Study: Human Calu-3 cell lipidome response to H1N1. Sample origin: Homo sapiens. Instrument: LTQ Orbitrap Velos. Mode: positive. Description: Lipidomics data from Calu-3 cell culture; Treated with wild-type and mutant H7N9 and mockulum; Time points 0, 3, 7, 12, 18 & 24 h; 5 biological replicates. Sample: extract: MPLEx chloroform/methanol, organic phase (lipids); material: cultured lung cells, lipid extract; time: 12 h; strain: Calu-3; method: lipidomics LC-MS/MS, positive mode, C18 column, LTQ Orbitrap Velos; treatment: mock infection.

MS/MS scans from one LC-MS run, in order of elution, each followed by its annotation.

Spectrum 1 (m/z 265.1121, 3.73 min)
122.0713   999 [C6H8N3+]
144.0477   288 [C6H10NOS+]
265.1118   101 [C12H17N4OS+ (precursor)]
Which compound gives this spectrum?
The ion is C12H17N4OS+. Class: Diazines.

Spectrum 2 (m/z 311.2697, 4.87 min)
128.9535   17
164.9216   14
191.0403   10
194.1534   58 [C12H20NO+]
195.1381   9 [C12H19O2+]
211.1803   12 [C12H23N2O+]
212.1642   149 [C12H22NO2+ loss of C6H13N]
229.1909   194 [C12H25N2O2+ loss of C6H10]
294.2416   8
311.2692   999 [C18H35N2O2+ (precursor)]
Annotation?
Likely formula C18H34N2O2 ([M+H]+, ion C18H35N2O2+).
Chance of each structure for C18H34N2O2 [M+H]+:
  NC(=O)CCCCCCCCCCC(=O)NC1CCCCC1 (in silico) 0.13
  other 0.87

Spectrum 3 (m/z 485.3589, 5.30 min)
102.0914   171 [C5H12NO+]
119.1458   9
128.9531   22
153.9393   9
184.1696   132 [C11H22NO+]
191.9398   8
214.0018   10
218.9738   11
284.1456   10
302.1964   64 [C15H28NO5+]
314.7618   9
345.2133   9
355.3442   10
385.2681   36 [C20H37N2O5+]
485.3582   999 [C26H49N2O6+ (precursor)]
Best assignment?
Likely formula C26H48N2O6 ([M+H]+, ion C26H49N2O6+). Class: Piperidines.
Chance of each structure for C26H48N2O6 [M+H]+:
  CC1(C)CC(OC(=O)CCC(=O)OC2CC(C)(C)N(CCO)C(C)(C)C2)CC(C)(C)N1CCO 0.49
  CCON1C(C)(C)CC(OC(=O)CCC(=O)OC2CC(C)(C)N(OCC)C(C)(C)C2)CC1(C)C 0.05
  other 0.46

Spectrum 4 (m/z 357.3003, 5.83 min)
105.0343   61 [C7H5O+]
115.0391   999 [C5H7O3+]
128.9521   71
145.1046   44
145.1095   45
255.0567   50
287.0067   97
316.8582   136
Which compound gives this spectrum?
Likely formula C21H40O4 ([M+H]+, ion C21H41O4+). Class: Fatty Acyls.

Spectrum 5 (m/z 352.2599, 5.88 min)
116.0708   49 [C5H10NO2+]
168.0767   68 [C7H10N3O2+]
171.0763   51 [C7H11N2O3+]
188.1029   38
195.1490   80 [C11H19N2O+]
200.1028   871 [C8H14N3O3+]
206.1653   51 [C12H20N3+]
212.1028   30
230.1135   38
250.1547   80 [C13H20N3O2+]
270.1811   47 [C13H24N3O3+ loss of C6H10]
270.2423   58 [C16H32NO2+ loss of C3H2N2O]
282.1811   999 [C14H24N3O3+ loss of C5H10]
What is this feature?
Tentative composition C19H34N3O3+.

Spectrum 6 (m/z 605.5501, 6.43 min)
92.1221   25
93.0700   47 [C7H9+]
95.0856   559 [C7H11+]
97.1011   213 [C7H13+]
107.0851   58 [C8H11+]
109.1011   384 [C8H13+]
111.1168   140 [C8H15+]
118.9207   29
119.8472   26
121.1012   221 [C9H13+]
123.1169   190 [C9H15+]
129.1734   27
135.1168   219 [C10H15+]
135.8763   22
137.1323   82 [C10H17+]
139.1119   31 [C9H15O+]
140.9804   31
149.1326   91 [C11H17+]
177.1638   37 [C13H21+]
181.8027   27
187.7925   26
247.2415   65 [C18H31+]
265.2511   159
267.2677   72 [C18H35O+]
284.1645   27
317.8385   27
551.4601   27
605.5491   999 [C39H73O4+ (precursor)]
What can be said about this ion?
Likely formula C39H74O5 ([M+H-H2O]+, ion C39H73O4+). Class: Glycerolipids.

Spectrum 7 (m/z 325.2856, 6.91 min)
100.1122   189 [C6H14N+]
105.0336   150 [C7H5O+]
180.1748   64 [C12H22N+]
208.1693   812 [C13H22NO+]
226.1799   999 [C13H24NO2+ loss of C6H13N]
233.1640   40
265.9881   63
266.0058   39
266.9891   74
308.2583   628 [C19H34NO2+ loss of NH3]
325.2850   976 [C19H37N2O2+ (precursor)]
Which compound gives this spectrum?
The ion is C19H37N2O2+.

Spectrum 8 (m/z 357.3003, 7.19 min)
105.0335   173 [C7H5O+]
114.8993   52
115.0389   999 [C5H7O3+]
164.9207   53
179.0875   55
185.0722   52
209.8570   58
239.1970   55
267.9680   90
287.0066   138
290.1396   64
297.1420   70
315.1488   147
316.8574   340
324.9846   84
341.0132   68
353.8339   55
357.2980   98 [C21H41O4+ (precursor)]
Annotation?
Likely formula C21H40O4 ([M+H]+, ion C21H41O4+). Class: Fatty Acyls.

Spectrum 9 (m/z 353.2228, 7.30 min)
162.1277   999 [C11H16N+]
190.0861   70 [C11H12NO2+]
244.1570   501 [C15H20N2O+•]
294.1855   64 [C20H24NO+ loss of C2H5NO]
322.1804   33
335.2120   62 [C22H27N2O+ loss of H2O]
353.2190   64 [C22H29N2O2+ (precursor)]
Best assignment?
The ion is C22H29N2O2+. Class: Oxazinanes.

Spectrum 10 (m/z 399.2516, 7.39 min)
98.9844   49 [H4O4P+]
101.0596   45
101.0961   105 [C6H13O+]
111.0441   120
124.9997   33 [C2H6O4P+]
129.0546   100
143.0104   146 [C2H8O5P+]
199.0727   999 [C6H16O5P+]
243.0985   37 [C8H20O6P+]
299.1614   286 [C12H28O6P+]
What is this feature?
Tentative: Tri(butoxyethyl)phosphate (C18H39O7P, [M+H]+), CCCCOCCOP(=O)(OCCOCCCC)OCCOCCCC, or a close isomer. (Organic acids and derivatives > Organic phosphoric acids and derivatives)

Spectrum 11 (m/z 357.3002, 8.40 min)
95.0859   51 [C7H11+]
97.8787   51
105.0335   418 [C7H5O+]
115.0390   999 [C5H7O3+]
133.0495   87 [C5H9O4+]
149.1312   66
177.0849   50
219.0782   64
220.1437   47
221.1539   67
233.9281   44
273.8698   57
287.0074   137
288.0088   56
301.8943   45
316.8567   173
324.9859   208
341.0163   149
Best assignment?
Likely formula C21H40O4 ([M+H]+, ion C21H41O4+). Class: Fatty Acyls.

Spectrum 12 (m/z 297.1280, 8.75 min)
105.0337   999 [C7H5O+]
191.0854   158 [C15H11+]
219.0804   140 [C16H11O+ loss of C6H6]
269.1324   71 [C21H17+ loss of CO]
279.1170   67 [C22H15+ loss of H2O]
297.1276   762 [C22H17O+ (precursor)]
Annotation?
The ion is C22H17O+.
Chance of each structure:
  O=C(C(=C=Cc1ccccc1)c1ccccc1)c1ccccc1 as [M+H]+ (in silico) 0.07
  4-hydroxy-1,4,4-triphenylbut-2-en-1-one, O=C(C=CC(O)(c1ccccc1)c1ccccc1)c1ccccc1 as [M+H-H2O]+ 0.06
  other 0.87

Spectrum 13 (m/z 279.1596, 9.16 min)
91.0543   95 [C7H7+]
95.0858   262 [C7H11+]
105.0336   504 [C7H5O+]
109.1012   193 [C8H13+]
110.0712   200
111.0809   70 [C7H11O+]
115.8564   53
121.1016   103 [C9H13+]
123.1172   222 [C9H15+]
127.1073   68
135.1163   144 [C10H15+]
137.1322   89 [C10H17+]
149.0234   999 [C8H5O3+]
149.1330   68 [C11H17+]
151.1475   75 [C11H19+]
159.0455   132
159.0804   96 [C11H11O+]
170.9251   60
172.9855   73
173.9910   304
174.9990   464
178.0979   70
201.0458   120
209.1550   55
218.9879   165
219.1721   78
219.2129   80
220.9178   88
222.1207   87
223.0754   88
238.9288   144
243.2113   101
261.1852   94
261.2210   265
Which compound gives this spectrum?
The ion is C16H23O4+. Class: Benzene and substituted derivatives.

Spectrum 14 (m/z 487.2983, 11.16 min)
319.1094   190 [C17H20O4P+]
375.1722   999 [C21H28O4P+]
431.2346   148 [C25H36O4P+ loss of C4H8]
Which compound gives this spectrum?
Likely formula C29H43O4P ([M+H]+, ion C29H44O4P+). Class: Organic phosphoric acids and derivatives.
Chance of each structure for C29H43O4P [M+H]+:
  CC(C)(C)c1cc2c(c(C(C)(C)C)c1)OP(=O)(O)Oc1c(cc(C(C)(C)C)cc1C(C)(C)C)C2 0.48
  CC(C)(C)c1ccc2c(C(C)(C)C)c1Cc1c(C(C)(C)C)ccc(c1C(C)(C)C)OP(=O)(O)O2 0.04
  COP1(=O)Oc2c(cc(C(C)(C)C)cc2C(C)(C)C)-c2cc(C(C)(C)C)cc(C(C)(C)C)c2O1 0.04
  CC(C)(C)c1cc2c(c(C(C)(C)C)c1)Cc1c(cc(C(C)(C)C)cc1C(C)(C)C)OP(=O)(O)O2 0.04
  other 0.40

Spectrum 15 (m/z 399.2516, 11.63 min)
98.9842   108 [H4O4P+]
101.0962   138 [C6H13O+]
111.0441   59
125.0000   59 [C2H6O4P+]
129.0546   31
143.0104   208 [C2H8O5P+]
199.0727   999 [C6H16O5P+]
243.0993   42 [C8H20O6P+]
296.2950   31
299.1617   210 [C12H28O6P+]
343.1302   41
Identity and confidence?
C18H39O7P, [M+H]+: Tri(butoxyethyl)phosphate or an isomer (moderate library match). CCCCOCCOP(=O)(OCCOCCCC)OCCOCCCC. Compound class: Organic acids and derivatives > Organic phosphoric acids and derivatives.

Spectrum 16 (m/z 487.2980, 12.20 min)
319.1090   177 [C17H20O4P+]
375.1719   999 [C21H28O4P+]
431.2344   149 [C25H36O4P+ loss of C4H8]
Annotation?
Likely formula C29H43O4P ([M+H]+, ion C29H44O4P+). Class: Organic phosphoric acids and derivatives.
Chance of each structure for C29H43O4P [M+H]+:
  CC(C)(C)c1cc2c(c(C(C)(C)C)c1)OP(=O)(O)Oc1c(cc(C(C)(C)C)cc1C(C)(C)C)C2 0.47
  CC(C)(C)c1ccc2c(C(C)(C)C)c1Cc1c(C(C)(C)C)ccc(c1C(C)(C)C)OP(=O)(O)O2 0.04
  COP1(=O)Oc2c(cc(C(C)(C)C)cc2C(C)(C)C)-c2cc(C(C)(C)C)cc(C(C)(C)C)c2O1 0.04
  CC(C)(C)c1cc2c(c(C(C)(C)C)c1)Cc1c(cc(C(C)(C)C)cc1C(C)(C)C)OP(=O)(O)O2 0.04
  other 0.41

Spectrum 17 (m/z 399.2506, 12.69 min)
98.9843   107 [H4O4P+]
101.0962   132 [C6H13O+]
111.0442   45
124.9997   57 [C2H6O4P+]
129.0547   31
143.0104   202 [C2H8O5P+]
199.0727   999 [C6H16O5P+]
243.0989   42 [C8H20O6P+]
299.1617   201 [C12H28O6P+]
Best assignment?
C18H39O7P, [M+H]+: Tri(butoxyethyl)phosphate or an isomer (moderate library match). C(COP(=O)(OCCOCCCC)OCCOCCCC)OCCCC. Compound class: Organic phosphoric acids and derivatives.

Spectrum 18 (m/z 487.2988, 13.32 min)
319.1093   197 [C17H20O4P+]
375.1718   999 [C21H28O4P+]
431.2338   142 [C25H36O4P+ loss of C4H8]
Identity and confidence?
Likely formula C29H43O4P ([M+H]+, ion C29H44O4P+). Class: Organic phosphoric acids and derivatives.
Chance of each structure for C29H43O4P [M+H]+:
  CC(C)(C)c1cc2c(c(C(C)(C)C)c1)OP(=O)(O)Oc1c(cc(C(C)(C)C)cc1C(C)(C)C)C2 0.48
  CC(C)(C)c1ccc2c(C(C)(C)C)c1Cc1c(C(C)(C)C)ccc(c1C(C)(C)C)OP(=O)(O)O2 0.04
  COP1(=O)Oc2c(cc(C(C)(C)C)cc2C(C)(C)C)-c2cc(C(C)(C)C)cc(C(C)(C)C)c2O1 0.04
  CC(C)(C)c1cc2c(c(C(C)(C)C)c1)Cc1c(cc(C(C)(C)C)cc1C(C)(C)C)OP(=O)(O)O2 0.04
  other 0.40
